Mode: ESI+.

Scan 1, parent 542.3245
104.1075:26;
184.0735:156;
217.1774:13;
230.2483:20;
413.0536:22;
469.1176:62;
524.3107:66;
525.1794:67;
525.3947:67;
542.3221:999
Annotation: Fragment formulas: 524.3107 C28H47NO6P+, 184.0735 C5H15NO4P+. LPC 20:5, C28H48NO7P, [M+H]+; lysophosphatidylcholine by its class-specific fragments. Double-bond position and branching are not determined. Elutes at 1.0 min.

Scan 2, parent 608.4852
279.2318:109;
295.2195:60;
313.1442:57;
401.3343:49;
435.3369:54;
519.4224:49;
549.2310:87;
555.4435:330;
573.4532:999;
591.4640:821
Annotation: Fragments: 591.4640 C36H63O6+, 573.4532 C36H61O5+, 555.4435 C36H59O4+, 279.2318 C18H31O2+. Ion C36H66NO6+; neutral C36H65NO6, RDBE 5; structure open. Elutes at 1.5 min.

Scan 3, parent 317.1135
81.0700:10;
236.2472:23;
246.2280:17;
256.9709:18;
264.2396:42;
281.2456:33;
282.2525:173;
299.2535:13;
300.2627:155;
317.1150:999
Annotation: No annotation. Elutes at 1.1 min.

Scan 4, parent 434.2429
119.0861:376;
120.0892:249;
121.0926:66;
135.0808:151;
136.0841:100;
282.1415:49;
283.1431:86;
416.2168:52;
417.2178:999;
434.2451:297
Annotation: Fragments: 417.2178 C26H29N2O3+, 135.0808 C9H11O+, 119.0861 C9H11+. Ion C26H32N3O3+; neutral C26H31N3O3, RDBE 13; structure open. Elutes at 0.7 min.

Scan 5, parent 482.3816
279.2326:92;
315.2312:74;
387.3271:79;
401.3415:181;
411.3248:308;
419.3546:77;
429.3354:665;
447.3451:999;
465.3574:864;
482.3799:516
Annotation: Assigned ions: 465.3574 C28H49O5+, 447.3451 C28H47O4+, 429.3354 C28H45O3+, 411.3248 C28H43O2+. Ion C28H52NO5+, likely [M+NH4]+ of C28H48O5; structure open. Estimated probability 0.84. Elutes at 0.9 min.

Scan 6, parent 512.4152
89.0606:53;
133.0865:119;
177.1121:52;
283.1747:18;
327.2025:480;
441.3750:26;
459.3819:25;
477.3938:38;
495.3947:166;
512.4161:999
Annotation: Fragment formulas: 327.2025 C14H31O8+, 133.0865 C6H13O3+, 89.0606 C4H9O2+. Ion C26H58NO8+, likely [M+NH4]+ of C26H54O8; structure open. Likely class: Organooxygen compounds. Estimated probability 0.97. Elutes at 1.5 min.
Structure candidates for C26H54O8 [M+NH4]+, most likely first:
Dodecylheptaglycol, CCCCCCCCCCCCOCCOCCOCCOCCOCCOCCOCCO (0.18)
CCCCCCCCCCC(C)OCCOCCOCCOCCOCCOCCOCCO (in silico) (0.07)
CCCCCCCC(CCCC)OCCOCCOCCOCCOCCOCCOCCO (0.06)
not listed (0.69)

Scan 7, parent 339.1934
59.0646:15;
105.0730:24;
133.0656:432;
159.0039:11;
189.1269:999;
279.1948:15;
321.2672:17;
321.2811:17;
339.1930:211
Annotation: Fragment formulas: 189.1269 C13H17O+, 133.0656 C9H9O+. The ion is C22H27O3+. Estimated probability 0.99. Elutes at 1.5 min.

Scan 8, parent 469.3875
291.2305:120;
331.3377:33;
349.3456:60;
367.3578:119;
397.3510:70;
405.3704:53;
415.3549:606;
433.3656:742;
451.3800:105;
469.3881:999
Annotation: Fragment formulas: 451.3800 C28H51O4+, 433.3656 C28H49O3+, 415.3549 C28H47O2+, 367.3578 C24H47O2+, 349.3456 C24H45O+, 331.3377 C24H43+. Ion C28H53O5+, likely [M+H]+ of C28H52O5; structure open. Estimated probability 0.87. Elutes at 1.4 min.

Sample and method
Source: Homo sapiens
Material: plasma
Method: reversed-phase LC-MS positive mode QTOF
Clinical group: diabetic
Neuropathy: absent
Study: Metabolomics Workbench ST000743 - GNPS - Metabolomics of bariatric weight loss
